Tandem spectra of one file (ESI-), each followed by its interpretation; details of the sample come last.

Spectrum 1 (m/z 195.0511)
57.0345 = 4 = C3H5O-
59.0138 = 25 = C2H3O2-
71.0139 = 11 = C3H3O2-
72.9931 = 6 = C2HO3-
75.0088 = 100 = C2H3O3-
78.9591 = 7
85.0297 = 9 = C4H5O2-
87.0089 = 12 = C3H3O3-
89.0245 = 9 = C3H5O3-
96.9603 = 19
96.9697 = 11
99.0090 = 8 = C4H3O3- (loss of C2H8O4)
101.0245 = 2
105.0194 = 3
111.0092 = 3
129.0196 = 35 = C5H5O4- (loss of CH6O3)
135.0298 = 3
141.0196 = 4
159.0304 = 15 = C6H7O5- (loss of 2 H2O)
160.8425 = 9
177.0407 = 5 = C6H9O6- (loss of H2O)
195.0511 = 89 = C6H11O7- (precursor)
-> Level 3: C6H12O7 | [M-H]- | Gluconic acid or isomer | O=C(O)C(O)C(O)C(O)C(O)CO. (Organooxygen compounds). Collision energy 27.5.

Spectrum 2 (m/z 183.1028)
69.0347 = 3
83.0502 = 4
85.0660 = 7 = C5H9O- (loss of C5H6O2)
97.0660 = 8 = C6H9O- (loss of C4H6O2)
123.0818 = 4 = C8H11O- (loss of C2H4O2)
139.1131 = 100 = C9H15O- (loss of CO2)
140.1164 = 8
183.1028 = 6 = C10H15O3- (precursor)
-> Ion C10H15O3-, likely [M-H]- of C10H16O3; structure open. Collision energy 27.5.

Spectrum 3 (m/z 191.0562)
57.0345 = 1
59.0138 = 4 = C2H3O2- acetate or sugar cross-ring ion
67.0188 = 1 = C4H3O-
69.0346 = 1 = C4H5O-
70.0982 = 1
71.0138 = 2 = C3H3O2-
73.0296 = 1 = C3H5O2-
81.0348 = 1 = C5H5O-
83.0503 = 1 = C5H7O-
85.0296 = 23 = C4H5O2-
86.0329 = 1
87.0089 = 6 = C3H3O3-
93.0347 = 7 = C6H5O- (loss of CH6O5)
99.0453 = 1 = C5H7O2- (loss of C2H4O4)
109.0297 = 2 = C6H5O2- (loss of CH6O4)
111.0090 = 4
111.0454 = 2 = C6H7O2- (loss of CH4O4)
127.0404 = 5 = C6H7O3- (loss of CH2O2 + H2O)
171.0302 = 1
173.0458 = 2 = C7H9O5- (loss of H2O)
191.0563 = 100 = C7H11O6- (precursor)
-> Neutral formula C7H12O6 ([M-H]-); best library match Quinic acid, SMILES O=C(O)C1(O)CC(O)C(O)C(O)C1. (Organic oxygen compounds > Organooxygen compounds). Collision energy 27.5.

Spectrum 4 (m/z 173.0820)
57.0345 = 5 = C3H5O-
67.0191 = 2
71.0139 = 2
73.0295 = 4
83.0504 = 14 = C5H7O- (loss of C3H6O3)
93.0347 = 16
109.0660 = 4 = C7H9O- (loss of CH2O2 + H2O)
111.0455 = 4
111.0817 = 100 = C7H11O- (loss of CH2O3)
112.0851 = 6
129.0925 = 5 = C7H13O2- (loss of CO2)
137.0248 = 2
173.0821 = 46 = C8H13O4- (precursor)
-> Putatively Suberic acid (C8H14O4, [M-H]-): O=C(O)CCCCCCC(=O)O. Collision energy 27.5.

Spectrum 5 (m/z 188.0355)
144.0457 = 100 = C9H6NO- (loss of CO2)
145.0491 = 8
188.0354 = 5 = C10H6NO3- (precursor)
-> Ion C10H6NO3-, likely [M-H]- of C10H7NO3; structure open. Collision energy 27.5.
Possible structures for C10H7NO3 [M-H]- (probability): Kynurenic acid, O=C(O)c1cc(=O)c2ccccc2[nH]1 0.36 | 4-oxo-1H-quinoline-3-carboxylic acid, O=C(O)c1cnc2ccccc2c1O 0.04 | something else 0.60

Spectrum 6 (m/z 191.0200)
57.0345 = 6 = C3H5O-
59.0137 = 3
69.9793 = 5
71.0137 = 2
85.0296 = 39 = C4H5O2-
87.0088 = 39 = C3H3O3-
93.0350 = 4
111.0090 = 100 = C5H3O3- (loss of CH4O4)
112.0122 = 5
127.0401 = 3
129.0197 = 7 = C5H5O4- (loss of CH2O3)
173.0096 = 2 = C6H5O6- (loss of H2O)
191.0204 = 17 = C6H7O7- (precursor)
-> Neutral formula C6H8O7 ([M-H]-); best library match Citric acid, SMILES O=C(O)CC(O)(CC(=O)O)C(=O)O. Collision energy 27.5.

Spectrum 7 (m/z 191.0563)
57.0345 = 1
59.0138 = 4 = C2H3O2- acetate or sugar cross-ring ion
67.0189 = 1 = C4H3O-
69.0346 = 1 = C4H5O-
71.0139 = 2 = C3H3O2-
73.0295 = 1 = C3H5O2-
81.0346 = 1 = C5H5O-
83.0503 = 1 = C5H7O-
85.0296 = 23 = C4H5O2-
86.0329 = 1
87.0088 = 6 = C3H3O3-
93.0347 = 7 = C6H5O- (loss of CH6O5)
99.0451 = 1 = C5H7O2- (loss of C2H4O4)
109.0298 = 2 = C6H5O2- (loss of CH6O4)
111.0090 = 5
111.0453 = 2 = C6H7O2- (loss of CH4O4)
127.0403 = 4 = C6H7O3- (loss of CH2O2 + H2O)
171.0301 = 1
173.0453 = 2 = C7H9O5- (loss of H2O)
191.0562 = 100 = C7H11O6- (precursor)
-> Neutral formula C7H12O6 ([M-H]-); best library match Quinic acid, SMILES O=C(O)C1(O)CC(O)C(O)C(O)C1. Belongs to Organic oxygen compounds / Organooxygen compounds. Collision energy 27.5.

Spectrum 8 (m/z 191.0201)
57.0345 = 5 = C3H5O-
59.0137 = 3
67.0189 = 2
85.0296 = 39 = C4H5O2-
87.0089 = 40 = C3H3O3-
93.0347 = 4
111.0090 = 100 = C5H3O3- (loss of CH4O4)
112.0123 = 4
127.0402 = 4
129.0196 = 6 = C5H5O4- (loss of CH2O3)
173.0095 = 2 = C6H5O6- (loss of H2O)
191.0204 = 19 = C6H7O7- (precursor)
-> Citric acid, C6H8O7, [M-H]-, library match (level 2). SMILES O=C(O)CC(O)(CC(=O)O)C(=O)O. Collision energy 27.5.

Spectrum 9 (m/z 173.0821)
57.0345 = 5 = C3H5O-
67.0189 = 4
71.0139 = 4
73.0295 = 7 = C3H5O2-
83.0503 = 15 = C5H7O- (loss of C3H6O3)
93.0347 = 25 = C6H5O- (loss of C2H8O3)
99.0089 = 2
109.0660 = 3
111.0454 = 7 = C6H7O2- (loss of C2H6O2)
111.0817 = 100 = C7H11O- (loss of CH2O3)
112.0850 = 6
129.0923 = 6 = C7H13O2- (loss of CO2)
137.0245 = 4
173.0820 = 45 = C8H13O4- (precursor)
-> Ion C8H13O4-, likely [M-H]- of C8H14O4; structure open. Collision energy 27.5.
Possible structures for C8H14O4 [M-H]- (probability): Suberic acid, O=C(O)CCCCCCC(=O)O 0.14 | something else 0.86

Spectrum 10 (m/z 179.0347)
59.0138 = 5 = C2H3O2-
71.0139 = 4 = C3H3O2-
87.0090 = 2
107.0504 = 3
134.0377 = 14 = C8H6O2-•
135.0455 = 100 = C8H7O2- (loss of CO2)
136.0487 = 8
179.0352 = 17 = C9H7O4- (precursor)
-> Ion formula C9H7O4-; adduct and structure open. Likely class: Cinnamic acids and derivatives. Collision energy 27.5.

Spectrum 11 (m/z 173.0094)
55.0187 = 9 = C3H3O-
57.0345 = 4 = C3H5O-
59.0137 = 9 = C2H3O2-
67.0188 = 4 = C4H3O-
70.0163 = 4
71.0139 = 100 = C3H3O2-
72.9932 = 5 = C2HO3-
73.0295 = 47 = C3H5O2- (loss of C3O4)
81.0346 = 6
83.0140 = 10 = C4H3O2- (loss of C2H2O4)
83.0505 = 17
85.0296 = 12 = C4H5O2- (loss of C2O4)
87.0089 = 5 = C3H3O3- (loss of C3H2O3)
93.0347 = 86
94.0380 = 5
99.0090 = 51 = C4H3O3- (loss of C2H2O3)
99.0452 = 10
111.0090 = 11 = C5H3O3- (loss of CH2O3)
111.0452 = 27
112.9883 = 55 = C4HO4- (loss of C2H4O2)
115.0038 = 4 = C4H3O4- (loss of C2H2O2)
124.9883 = 28
129.0197 = 7 = C5H5O4- (loss of CO2)
137.0246 = 25
142.9988 = 88 = C5H3O5- (loss of CH2O)
144.0022 = 5
155.0353 = 11
173.0093 = 16 = C6H5O6- (precursor)
-> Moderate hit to Dehydroascorbic acid, OCC(O)C1OC(=O)C(=O)C1=O; C6H6O6 as [M-H]-. The formula is firmer than the structure. Collision energy 27.5.

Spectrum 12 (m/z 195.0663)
59.0138 = 4 = C2H3O2-
65.0032 = 2 = C4HO-
81.0347 = 12 = C5H5O-
83.0139 = 2 = C4H3O2-
85.0660 = 2
87.0453 = 2 = C4H7O2-
107.0142 = 2
109.0660 = 8 = C7H9O- (loss of C3H2O3)
111.0453 = 13 = C6H7O2- (loss of C4H4O2)
125.0247 = 5 = C6H5O3- (loss of C4H6O)
127.0767 = 1
133.0663 = 4 = C9H9O- (loss of CH2O3)
136.0533 = 2
151.0041 = 3
151.0767 = 57 = C9H11O2- (loss of CO2)
152.0801 = 5
177.0559 = 4 = C10H9O3- (loss of H2O)
195.0664 = 100 = C10H11O4- (precursor)
-> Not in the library, but it fragments like phlorisovalerophenone (CC(C)CC(=O)c1c(O)cc(O)cc1O) offset by -14.0157 = -CH2. Ion C10H11O4-, neutral C10H12O4. Reads as one CH2 fewer (demethylated form or lower homolog). The scaffold is a hypothesis. Collision energy 27.5.

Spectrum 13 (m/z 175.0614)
57.0345 = 2
59.0138 = 6 = C2H3O2- acetate or sugar cross-ring ion
73.0294 = 2
85.0660 = 42 = C5H9O- (loss of C2H2O4)
86.0692 = 2
93.0348 = 2
113.0610 = 38 = C6H9O2- (loss of CH2O3)
114.0642 = 2
115.0403 = 100 = C5H7O3- from *C(O)(C(=O)O)C(C)C
116.0437 = 5
129.0562 = 3 = C6H9O3- (loss of CH2O2)
131.0715 = 8 = C6H11O3- (loss of CO2)
135.0453 = 5
157.0507 = 10 = C7H9O4- (loss of H2O)
175.0613 = 61 = C7H11O5- (precursor)
-> [M-H]- of 2-Isopropylmalic acid (C7H12O5); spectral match. O=C(O)C(O)(CC(=O)O)C(C)C. Class: Lipids and lipid-like molecules > Fatty Acyls. Collision energy 27.5.

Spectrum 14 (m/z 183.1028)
57.0345 = 34 = C3H5O-
59.0137 = 2
65.0033 = 3
68.9957 = 6
69.0346 = 100 = C4H5O-
70.0381 = 4
71.0138 = 3
71.0502 = 24 = C4H7O-
85.0660 = 5 = C5H9O- (loss of C5H6O2)
95.0146 = 3
111.0818 = 30 = C7H11O- (loss of C3H4O2)
112.0849 = 3
112.9858 = 11
113.0612 = 11 = C6H9O2- (loss of C4H6O)
123.0819 = 8 = C8H11O- (loss of C2H4O2)
139.0403 = 3
139.1131 = 44 = C9H15O- (loss of CO2)
140.1167 = 3
151.0040 = 3
153.0921 = 6 = C9H13O2- (loss of CH2O)
164.9829 = 3
165.0922 = 3
168.0065 = 5
183.1028 = 90 = C10H15O3- (precursor)
-> Ion C10H15O3-, likely [M-H]- of C10H16O3; structure open. Collision energy 27.5.
Possible structures for C10H16O3 [M-H]- (probability): Pinonic acid, CC(=O)C1CC(CC(=O)O)C1(C)C 0.09 | Menthiafolic acid, (S)-, C=CC(C)(O)CCC=C(C)C(=O)O 0.07 | something else 0.84

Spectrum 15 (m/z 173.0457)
55.0188 = 4 = C3H3O-
57.0344 = 3
59.0138 = 3
65.0396 = 3
69.0347 = 2
71.0139 = 21 = C3H3O2-
73.0295 = 54 = C3H5O2-
81.0347 = 6 = C5H5O- (loss of C2H4O4)
83.0141 = 3
83.0503 = 20 = C5H7O- (loss of C2H2O4)
85.0296 = 11 = C4H5O2- (loss of C3H4O3)
93.0347 = 100 = C6H5O- (loss of CH4O4)
94.0382 = 5
99.0090 = 18 = C4H3O3- (loss of C3H6O2)
99.0453 = 14 = C5H7O2- (loss of C2H2O3)
109.0298 = 2
111.0091 = 7 = C5H3O3- (loss of C2H6O2)
111.0454 = 36 = C6H7O2- (loss of CH2O3)
112.0487 = 2
112.9882 = 15 = C4HO4- (loss of C3H8O)
124.9882 = 5
129.0198 = 6 = C5H5O4- (loss of C2H4O)
137.0246 = 25 = C7H5O3- (loss of 2 H2O)
138.0280 = 2
142.9987 = 15 = C5H3O5- (loss of C2H6)
143.0351 = 5 = C6H7O4- (loss of CH2O)
155.0354 = 11 = C7H7O4- (loss of H2O)
173.0458 = 20 = C7H9O5- (precursor)
-> Ion formula C7H9O5-; adduct and structure open. Collision energy 27.5.

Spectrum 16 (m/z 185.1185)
59.0138 = 100 = C2H3O2-
60.0171 = 2
73.0294 = 3
112.9884 = 2
141.0925 = 3
185.1187 = 20 = C10H17O3- (precursor)
-> Ion formula C10H17O3-; adduct and structure open. Collision energy 27.5.

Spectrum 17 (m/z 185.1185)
69.0346 = 4 = C4H5O-
69.9177 = 2
69.9218 = 1
71.0500 = 1 = C4H7O-
78.9590 = 1
109.0660 = 1 = C7H9O- (loss of C3H8O2)
125.0975 = 1 = C8H13O- (loss of C2H4O2)
137.0973 = 1 = C9H13O- (loss of CH4O2)
139.1131 = 8 = C9H15O- (loss of CH2O2)
140.1163 = 1
141.0925 = 2 = C8H13O2- (loss of C2H4O)
141.1289 = 1 = C9H17O- (loss of CO2)
160.9840 = 1
185.1185 = 100 = C10H17O3- (precursor)
-> Ion formula C10H17O3-; adduct and structure open. Collision energy 27.5.

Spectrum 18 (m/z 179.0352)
59.0138 = 4 = C2H3O2- acetate or sugar cross-ring ion
71.0139 = 3
87.0088 = 2
107.0505 = 5 = C7H7O- (loss of C2O3)
117.0348 = 2 = C8H5O- (loss of CH2O3)
134.0377 = 21 = C8H6O2-•
135.0455 = 100 = C8H7O2- (loss of CO2)
136.0488 = 7
179.0352 = 14 = C9H7O4- (precursor)
-> Putatively Caffeic acid (C9H8O4, [M-H]-): O=C(O)C=Cc1ccc(O)c(O)c1. Class: Phenylpropanoids and polyketides > Cinnamic acids and derivatives. Collision energy 27.5.

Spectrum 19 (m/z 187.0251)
81.0347 = 5 = C5H5O-
99.0453 = 45 = C5H7O2- (loss of C2O4)
102.0563 = 2
115.0403 = 8 = C5H7O3- (loss of C2O3)
125.0246 = 100 = C6H5O3- (loss of CH2O3)
126.0282 = 6
143.0353 = 10 = C6H7O4- (loss of CO2)
187.0250 = 16 = C7H7O6- (precursor)
-> Ion C7H7O6-, likely [M-H]- of C7H8O6; structure open. Collision energy 27.5.

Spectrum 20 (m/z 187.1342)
57.0346 = 1
59.0138 = 3 = C2H3O2-
61.9881 = 1
68.9982 = 1
71.0139 = 2 = C3H3O2-
96.9932 = 1
97.0659 = 1
111.0818 = 1
123.0819 = 1
125.0973 = 6 = C8H13O- (loss of C2H6O2)
126.1008 = 1
139.1132 = 1
141.1288 = 21 = C9H17O- (loss of CH2O2)
141.8687 = 1
142.1320 = 2
144.0458 = 1
159.8785 = 1
168.9787 = 1
169.1226 = 1
185.1185 = 1
187.1341 = 100 = C10H19O3- (precursor)
-> Ion formula C10H19O3-; adduct and structure open. Collision energy 27.5.

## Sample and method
Species named by the depositors: Hypericum longistylum
Instrument: Q Exactive
Project: Reference metabolome of Hypericum longistylum, several tissues, redundant spectra removed
